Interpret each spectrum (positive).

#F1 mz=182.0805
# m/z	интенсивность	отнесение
77.0387	4.4	C6H5+
91.0538	10.8	C7H7+ (C2H5NO3 lost)
93.0701	10.6	C7H9+ (C2H3NO3 lost)
108.0430	8.5	C6H6NO+ (C3H6O2 lost)
108.0777	6.0
120.0798	9.0	C8H10N+ (CH2O3 lost)
121.0870	3.9
136.0744	100.0	C8H10NO+ (CH2O2 lost)
164.0697	8.1	C9H10NO2+ (H2O lost)
What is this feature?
C9H12NO3+; most likely C9H11NO3 as [M+H]+. No structure assigned. (p = 0.98). Observed at 3.1 min.

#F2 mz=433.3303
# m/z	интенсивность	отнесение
147.1169	12.0	C11H15+
161.1314	17.3	C12H17+
255.2101	67.1	C19H27+
256.2130	16.7
273.2203	100.0	C19H29O+
274.2240	26.2
357.2778	8.4	C24H37O2+ (C3H8O2 lost)
415.3201	24.0	C27H43O3+ (H2O lost)
416.3216	8.1
433.3318	8.5	C27H45O4+ precursor
What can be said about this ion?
Ion formula C27H45O4+; adduct and structure open. (p = 1.00). Observed at 6.8 min.

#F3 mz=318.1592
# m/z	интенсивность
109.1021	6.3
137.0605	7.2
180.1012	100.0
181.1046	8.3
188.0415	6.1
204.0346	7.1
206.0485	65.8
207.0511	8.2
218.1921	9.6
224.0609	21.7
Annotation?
No confident match or formula. Observed at 5.3 min.

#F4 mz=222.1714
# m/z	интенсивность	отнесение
121.0756	22.4	C7H9N2+
122.0813	10.8
133.0774	4.9
135.0915	6.5	C8H11N2+ (C3H9N3 lost)
139.0855	7.7
163.1221	100.0	C10H15N2+ (CH5N3 lost)
164.1243	8.5
Best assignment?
C11H20N5+; most likely C11H19N5 as [M+H]+. No structure assigned. Likely class: Diazines. (p = 0.99). Observed at 1.9 min.

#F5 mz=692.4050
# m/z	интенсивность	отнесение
87.0434	16.2	C4H7O2+
89.0584	43.0	C4H9O2+
111.0431	24.2	C6H7O2+
133.0849	100.0	C6H13O3+
155.0694	36.9	C8H11O3+
177.1115	37.5	C8H17O4+
180.1003	21.1	C10H14NO2+
675.3774	46.0	C30H59O16+ (NH3 lost)
676.3806	30.5
692.4050	20.7	C30H62NO16+ precursor
Best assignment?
Ion formula C30H62NO16+; adduct and structure open. (p = 0.95). Observed at 3.4 min.

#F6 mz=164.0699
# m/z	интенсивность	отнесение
77.0375	19.4	C6H5+ (C3H5NO2 lost)
91.0533	18.7	C7H7+ (C2H3NO2 lost)
93.0583	6.7
93.0676	7.5
105.0436	7.1
108.0431	6.5	C6H6NO+ (C3H4O lost)
108.0786	7.0
122.0584	9.4
136.0748	100.0	C8H10NO+ (CO lost)
137.0784	8.3
Best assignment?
Ion formula C9H10NO2+; adduct and structure open. (p = 0.99). Observed at 3.4 min.

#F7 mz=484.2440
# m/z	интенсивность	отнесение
152.0708	7.3	C8H10NO2+
168.1011	9.6	C9H14NO2+
180.1012	29.7	C10H14NO2+
194.0818	11.7
271.1443	7.2
331.1655	39.6	C18H23N2O4+
332.1700	7.5
359.1599	100.0	C19H23N2O5+
360.1628	22.7
361.1706	7.6
Annotation?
C26H34N3O6+; most likely C26H33N3O6 as [M+H]+. No structure assigned. Likely class: Tetrapyrroles and derivatives. (p = 0.91). Observed at 4.4 min.

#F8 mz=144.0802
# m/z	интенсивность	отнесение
89.0379	7.2	C7H5+ (C3H5N lost)
91.0530	28.8	C7H7+ (C3H3N lost)
103.0525	8.6
115.0534	78.3	C9H7+ (CH3N lost)
116.0577	14.5
117.0577	50.3	C8H7N+•
127.0532	15.7	C10H7+ (NH3 lost)
128.0503	17.1
142.0649	19.0
144.0797	100.0	C10H10N+ precursor
What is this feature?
Ion formula C10H10N+; adduct and structure open. (p = 1.00). Observed at 1.1 min.

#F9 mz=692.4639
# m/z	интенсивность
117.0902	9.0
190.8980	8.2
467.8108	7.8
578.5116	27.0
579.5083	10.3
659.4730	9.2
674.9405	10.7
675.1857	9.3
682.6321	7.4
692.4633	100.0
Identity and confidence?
No confident match or formula. Observed at 10.1 min.

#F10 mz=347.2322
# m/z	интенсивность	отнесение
130.0633	13.3
149.0698	44.9	C8H9N2O+
159.0672	14.7	C10H9NO+•
175.0857	61.2	C10H11N2O+
192.0647	18.5	C10H10NO3+
218.0809	35.6	C12H12NO3+
221.0919	37.8	C11H13N2O3+
287.2116	29.7	C18H27N2O+ (C2H4O2 lost)
330.2061	13.3	C20H28NO3+ (NH3 lost)
347.2320	100.0	C20H31N2O3+ precursor
Identity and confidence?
C20H31N2O3+; most likely C20H30N2O3 as [M+H]+. No structure assigned. (p = 0.89). Observed at 5.2 min.

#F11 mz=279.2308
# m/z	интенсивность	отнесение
79.0532	41.4	C6H7+
81.0688	43.7	C6H9+
83.0846	53.0	C6H11+
93.0690	100.0	C7H9+
95.0847	74.0	C7H11+
97.1002	64.6	C7H13+
107.0844	88.0	C8H11+
121.1006	71.7	C9H13+
135.1161	79.0	C10H15+
149.1314	43.0	C11H17+
What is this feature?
Ion formula C18H31O2+; adduct and structure open. (p = 1.00). Observed at 7.0 min.

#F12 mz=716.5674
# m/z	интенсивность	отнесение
252.2686	24.6	C17H34N+
264.2675	100.0	C18H34N+
265.2720	21.0
282.2787	14.3	C18H36NO+
506.4938	12.4
518.4930	29.6	C34H64NO2+
519.4983	12.5
536.5019	14.8	C34H66NO3+
698.5566	9.2	C40H76NO8+ (H2O lost)
713.4456	8.2
What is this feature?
C40H78NO9+; most likely C40H77NO9 as [M+H]+. No structure assigned. Likely class: Sphingolipids. (p = 0.99). Observed at 9.5 min.

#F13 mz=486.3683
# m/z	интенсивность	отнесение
95.0602	10.2	C5H7N2+
112.0858	28.8	C5H10N3+
168.1023	10.9
180.1004	11.6	C10H14NO2+
450.3466	59.4	C29H44N3O+ (2 H2O lost)
451.3485	23.9
452.3527	6.3
468.3576	82.8	C29H46N3O2+ (H2O lost)
469.3588	29.9
486.3677	100.0	C29H48N3O3+ precursor
Which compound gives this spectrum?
C29H48N3O3+; most likely C29H47N3O3 as [M+H]+. No structure assigned. Likely class: Steroids and steroid derivatives. (p = 0.92). Observed at 4.8 min.
Chance of each structure for C29H47N3O3 [M+H]+: 10% CC(CCC(=O)NCCc1cnc[nH]1)C1CCC2C3CC(O)C4CC(O)CCC4(C)C3CCC12C (in silico); 90% none of these

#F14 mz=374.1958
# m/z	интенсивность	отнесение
194.1168	54.2	C11H16NO2+
222.1114	100.0	C12H16NO3+
274.0704	92.3	C14H12NO5+
286.1432	56.1	C17H20NO3+ (C4H8O2 lost)
310.1800	45.7	C20H24NO2+ (CH2O2 + H2O lost)
314.1364	32.9	C18H20NO4+ (C3H8O lost)
328.1895	71.4	C20H26NO3+ (CH2O2 lost)
331.1390	73.3	C18H21NO5+•
332.1479	76.1	C18H22NO5+ (C3H6 lost)
356.1831	50.6	C21H26NO4+ (H2O lost)
Best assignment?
C21H28NO5+; most likely C21H27NO5 as [M+H]+. No structure assigned. (p = 0.88). Observed at 4.9 min.

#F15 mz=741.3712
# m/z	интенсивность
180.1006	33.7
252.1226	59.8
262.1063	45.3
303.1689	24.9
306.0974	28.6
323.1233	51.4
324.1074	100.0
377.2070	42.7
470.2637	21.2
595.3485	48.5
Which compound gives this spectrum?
Not annotated. Observed at 4.4 min.

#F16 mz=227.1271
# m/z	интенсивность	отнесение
79.0539	9.2	C6H7+
93.0685	20.4	C7H9+
107.0848	14.9	C8H11+
119.0845	19.3	C9H11+
121.1003	100.0	C9H13+
131.0844	9.4	C10H11+ (C2H8O4 lost)
135.1158	28.3	C10H15+ (C2H4O4 lost)
145.1007	21.4	C11H13+ (CH6O4 lost)
149.0950	11.5	C10H13O+ (C2H6O3 lost)
163.1113	39.3	C11H15O+ (CH2O2 + H2O lost)
What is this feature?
C12H19O4+; most likely C12H18O4 as [M+H]+. No structure assigned. (p = 0.93). Observed at 3.0 min.
Chance of each structure for C12H18O4 [M+H]+: 16% 12-hydroxyjasmonic acid, O=C(O)CC1CCC(=O)C1CC=CCCO; 10% 5-[4-(5-oxooxolan-2-yl)butyl]oxolan-2-one, O=C1CCC(CCCCC2CCC(=O)O2)O1; 3% 3-(2-oxo-1-oxaspiro[4.5]decan-4-yl)propanoic acid, O=C(O)CCC1CC(=O)OC12CCCCC2; 71% none of these

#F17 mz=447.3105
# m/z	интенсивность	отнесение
147.1170	17.2	C11H15+
159.1163	11.4	C12H15+
161.1315	26.3	C12H17+
173.1322	14.2	C13H17+
185.1301	7.8
255.2101	100.0	C19H27+
256.2147	15.2
273.2200	65.5	C19H29O+
274.2244	8.7
447.3115	7.9	C27H43O5+ precursor
Annotation?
C27H43O5+; most likely C27H42O5 as [M+H]+. No structure assigned. (p = 0.95). Observed at 6.7 min.
Chance of each structure for C27H42O5 [M+H]+: 30% CC1COC2(OC3CC4C5CCC6CC(O)CCC6(C)C5CCC4(C)C3C2C)C(O)C1=O; 4% CC1C2C(CC3C4CCC5CC(O)CCC5(C)C4CCC32C)OC12CCC(C(=O)O)CO2 (in silico); 66% none of these

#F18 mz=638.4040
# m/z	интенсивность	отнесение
134.0589	100.0	C8H8NO+
135.0629	14.3
152.0698	97.1	C8H10NO2+
153.0737	15.1
180.0993	7.1
213.1289	3.1
223.1677	4.4	C14H23O2+
469.3291	6.2	C30H45O4+
487.3438	5.9
638.4024	12.9	C38H56NO7+ precursor
Best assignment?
C38H56NO7+; most likely C38H55NO7 as [M+H]+. No structure assigned. Likely class: Prenol lipids. (p = 0.96). Observed at 6.1 min.
Chance of each structure for C38H55NO7 [M+H]+: 44% CNc1ccccc1C(=O)OC1CC2(C)C(O)CC3(C)C(C(=O)CC4C5(C)CCC(O)C(C)(CO)C5CCC43C)C2CC1(C)C=O; 18% CNc1ccccc1C(=O)OC1CC2(C)C(O)CC3(C)C4(C)CCC5C(C)(CO)C(O)CCC5(C)C4CC4OC43C2CC1(C)C=O; 38% none of these

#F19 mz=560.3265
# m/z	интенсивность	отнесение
87.0443	25.7	C4H7O2+
89.0595	91.0	C4H9O2+
99.0424	28.8
111.0430	34.1	C6H7O2+
125.0586	29.7	C7H9O2+
133.0849	100.0	C6H13O3+
155.0690	61.4	C8H11O3+
177.1115	36.3	C8H17O4+
305.1586	32.5	C14H25O7+
543.2996	64.2	C24H47O13+ (NH3 lost)
What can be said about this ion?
C24H50NO13+; most likely C24H46O13 as [M+NH4]+. No structure assigned. (p = 0.96). Observed at 3.2 min.

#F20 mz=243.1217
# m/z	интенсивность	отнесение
91.0534	28.4	C7H7+
117.0685	10.5	C9H9+
119.0847	100.0	C9H11+
120.0881	9.3
121.1010	12.4	C9H13+
133.1008	33.8	C10H13+
137.0949	47.1	C9H13O+
161.0950	30.4	C11H13O+ (CH6O4 lost)
165.0908	13.9	C10H13O2+ (C2H6O3 lost)
179.1057	21.0	C11H15O2+ (CH2O2 + H2O lost)
What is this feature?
C12H19O5+; most likely C12H18O5 as [M+H]+. No structure assigned. (p = 0.97). Observed at 2.9 min.

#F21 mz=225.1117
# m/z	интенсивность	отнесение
91.0526	44.2
105.0689	14.2	C8H9+
107.0844	12.0	C8H11+
119.0848	100.0	C9H11+
120.0869	9.6
121.0985	12.9
125.0576	12.7
133.1011	26.5	C10H13+ (C2H4O4 lost)
135.0804	11.0	C9H11O+ (C3H6O3 lost)
137.0959	46.0	C9H13O+ (C3H4O3 lost)
Which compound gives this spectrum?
Ion formula C12H17O4+; adduct and structure open. (p = 1.00). Observed at 2.9 min.

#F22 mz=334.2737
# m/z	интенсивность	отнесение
80.0491	20.3	C5H6N+
97.1015	2.1	C7H13+
107.0882	2.3
121.1007	3.5	C9H13+
149.0614	2.0
334.2734	100.0	C21H36NO2+ precursor
What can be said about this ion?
Ion formula C21H36NO2+; adduct and structure open. (p = 0.98). Observed at 5.1 min.
Chance of each structure: 7% 16-pyridin-1-ium-1-ylhexadecanoic acid, O=C(O)CCCCCCCCCCCCCCC[n+]1ccccc1 as [M]+; 3% ethyl 2-pyridin-1-ium-1-yltetradecanoate, CCCCCCCCCCCCC(C(=O)OCC)[n+]1ccccc1 as [M]+; 3% 2-pyridin-1-ium-1-ylhexadecanoic acid, CCCCCCCCCCCCCCC(C(=O)[O-])[n+]1ccccc1 as [M+H]+; 87% none of these

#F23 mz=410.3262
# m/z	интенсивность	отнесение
147.1164	11.6	C11H15+
149.1322	11.8	C11H17+
161.1318	13.8	C12H17+
215.1792	16.7	C16H23+
221.1539	10.8
247.1683	11.0
337.2507	15.0
355.2623	18.0
357.2779	100.0	C24H37O2+ (2 H2O + NH3 lost)
358.2815	25.6
What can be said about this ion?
C24H44NO4+; most likely C24H40O4 as [M+NH4]+. No structure assigned. Likely class: Steroids and steroid derivatives. (p = 0.79). Observed at 5.9 min.
Chance of each structure for C24H40O4 [M+NH4]+: 7% Hyodeoxycholic acid, CC(CCC(=O)O)C1CCC2C3CC(O)C4CC(O)CCC4(C)C3CCC12C; 6% Deoxycholic acid, CC(CCC(=O)O)C1CCC2C3CCC4CC(O)CCC4(C)C3CC(O)C12C; 5% ChenoDeoxyCholic acid, CC(CCC(=O)O)C1CCC2C3C(O)CC4CC(O)CCC4(C)C3CCC12C; 82% none of these

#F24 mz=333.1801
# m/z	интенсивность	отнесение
217.1305	15.8
227.1185	20.1
228.1242	17.2	C14H16N2O+•
243.1488	51.1	C15H19N2O+ (C3H6O3 lost)
245.1278	75.5	C14H17N2O2+ (C4H8O2 lost)
257.1642	100.0	C16H21N2O+ (C2H4O3 lost)
260.1511	15.3	C15H20N2O2+•
287.1373	19.3	C16H19N2O3+ (C2H6O lost)
301.1540	23.4	C17H21N2O3+ (CH4O lost)
302.1593	36.2
Annotation?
C18H25N2O4+; most likely C18H24N2O4 as [M+H]+. No structure assigned. (p = 0.90). Observed at 4.2 min.

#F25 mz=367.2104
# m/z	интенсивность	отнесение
109.1014	27.1	C8H13+
119.0851	35.7	C9H11+
137.0963	39.2	C9H13O+
180.1020	37.7
197.1334	27.1
239.1780	43.2	C18H23+
267.1742	100.0	C19H23O+
285.1843	77.3	C19H25O2+ (CH6O4 lost)
349.1996	41.4	C20H29O5+ (H2O lost)
367.2083	36.0	C20H31O6+ precursor
Best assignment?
C20H31O6+; most likely C20H30O6 as [M+H]+. No structure assigned. (p = 0.91). Observed at 3.7 min.

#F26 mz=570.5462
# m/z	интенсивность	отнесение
266.2822	34.6	C18H36N+
267.2899	17.2
268.2613	18.7	C17H34NO+
284.2950	85.6
285.2947	18.6
534.5246	41.5	C35H68NO2+ (2 H2O lost)
535.5265	17.7
550.5176	31.2
552.5338	100.0	C35H70NO3+ (H2O lost)
553.5393	51.3
Annotation?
[M+H]+ of Cer 35:0;O3, C35H71NO4. (p = 0.95). Observed at 10.3 min.

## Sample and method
Species: Homo sapiens
Acquired on: maXis
Preparation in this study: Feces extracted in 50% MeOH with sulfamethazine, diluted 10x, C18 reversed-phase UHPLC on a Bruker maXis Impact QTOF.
Treatment: no buffer
Extract: 50% methanol
Method: C18 RP-UHPLC, Bruker maXis Impact
Clinical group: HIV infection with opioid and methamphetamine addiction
Material: feces
Study: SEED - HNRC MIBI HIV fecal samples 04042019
Keywords: CMI, SEED, HIV, fecal, Human
Repository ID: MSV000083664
